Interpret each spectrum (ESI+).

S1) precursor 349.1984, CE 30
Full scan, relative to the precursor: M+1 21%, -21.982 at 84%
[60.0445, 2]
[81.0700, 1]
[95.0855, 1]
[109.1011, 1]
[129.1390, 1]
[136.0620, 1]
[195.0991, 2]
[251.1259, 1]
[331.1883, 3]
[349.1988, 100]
Composition C18H30NaO5+; not identified further. Another ion of the same compound would help confirm this. (p = 0.98). Observed at 215 s.
Annotated peaks: 349.1988 = precursor; 331.1883 = C18H28NaO4+; 251.1259 = C12H20NaO4+; 195.0991 = C9H16NaO3+; 109.1011 = C8H13+; 95.0855 = C7H11+; 81.0700 = C6H9+

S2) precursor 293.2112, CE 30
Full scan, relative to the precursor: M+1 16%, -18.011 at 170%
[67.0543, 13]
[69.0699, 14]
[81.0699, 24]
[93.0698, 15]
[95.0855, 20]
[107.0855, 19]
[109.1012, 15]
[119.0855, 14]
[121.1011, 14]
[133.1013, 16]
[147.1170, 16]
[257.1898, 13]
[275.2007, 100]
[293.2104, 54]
Composition C18H29O3+; not identified further. (p = 0.99). Observed at 216 s.
Annotated peaks: 293.2104 = precursor; 275.2007 = C18H27O2+; 257.1898 = C18H25O+; 147.1170 = C11H15+; 133.1013 = C10H13+; 121.1011 = C9H13+; 119.0855 = C9H11+; 109.1012 = C8H13+; 107.0855 = C8H11+; 95.0855 = C7H11+; 93.0698 = C7H9+; 81.0699 = C6H9+; 69.0699 = C5H9+; 67.0543 = C5H7+

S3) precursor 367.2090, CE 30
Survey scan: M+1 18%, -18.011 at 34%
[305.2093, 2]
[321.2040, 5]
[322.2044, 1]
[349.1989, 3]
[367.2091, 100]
C18H32NaO6+; most likely C18H32O6 as [M+Na]+. No structure assigned. (p = 0.99). Observed at 216 s.
Annotated peaks: 367.2091 = precursor; 349.1989 = C18H30NaO5+; 321.2040 = C17H30NaO4+; 305.2093 = C17H30NaO3+

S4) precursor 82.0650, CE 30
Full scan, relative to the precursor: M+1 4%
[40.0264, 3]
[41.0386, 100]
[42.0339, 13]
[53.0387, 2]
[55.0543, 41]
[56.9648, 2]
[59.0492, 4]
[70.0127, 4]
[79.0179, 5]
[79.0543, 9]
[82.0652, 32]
Composition C5H8N+; not identified further. (p = 0.99). Observed at 218 s.
Annotated peaks: 82.0652 = precursor; 55.0543 = C4H7+; 42.0339 = C2H4N+; 41.0386 = C3H5+

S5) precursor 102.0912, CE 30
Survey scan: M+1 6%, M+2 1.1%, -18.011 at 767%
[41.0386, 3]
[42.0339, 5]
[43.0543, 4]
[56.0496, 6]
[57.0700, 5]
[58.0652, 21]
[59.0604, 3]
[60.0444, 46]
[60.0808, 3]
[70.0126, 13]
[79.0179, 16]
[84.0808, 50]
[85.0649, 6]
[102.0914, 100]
Composition C5H12NO+; not identified further. (p = 0.98). Observed at 219 s.
Annotated peaks: 102.0914 = precursor; 85.0649 = C5H9O+; 84.0808 = C5H10N+; 60.0808 = C3H10N+; 60.0444 = C2H6NO+; 58.0652 = C3H8N+; 57.0700 = C4H9+; 56.0496 = C3H6N+; 43.0543 = C3H7+; 42.0339 = C2H4N+; 41.0386 = C3H5+

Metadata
Organism: Medicago sativa (alfalfa silage)
Acquired on: Thermo Orbitrap Exploris 120
Sample: material: alfalfa silage; method: positive mode; treatment: Lactiplantibacillus plantarum BX62 inoculation; factor: BX62 inoculation; sample source: BX62 Silage; chromatography: Reversed phase; Phenomenex Kinetex HILIC (50 x 2.1 mm, 2.6 μm)
Data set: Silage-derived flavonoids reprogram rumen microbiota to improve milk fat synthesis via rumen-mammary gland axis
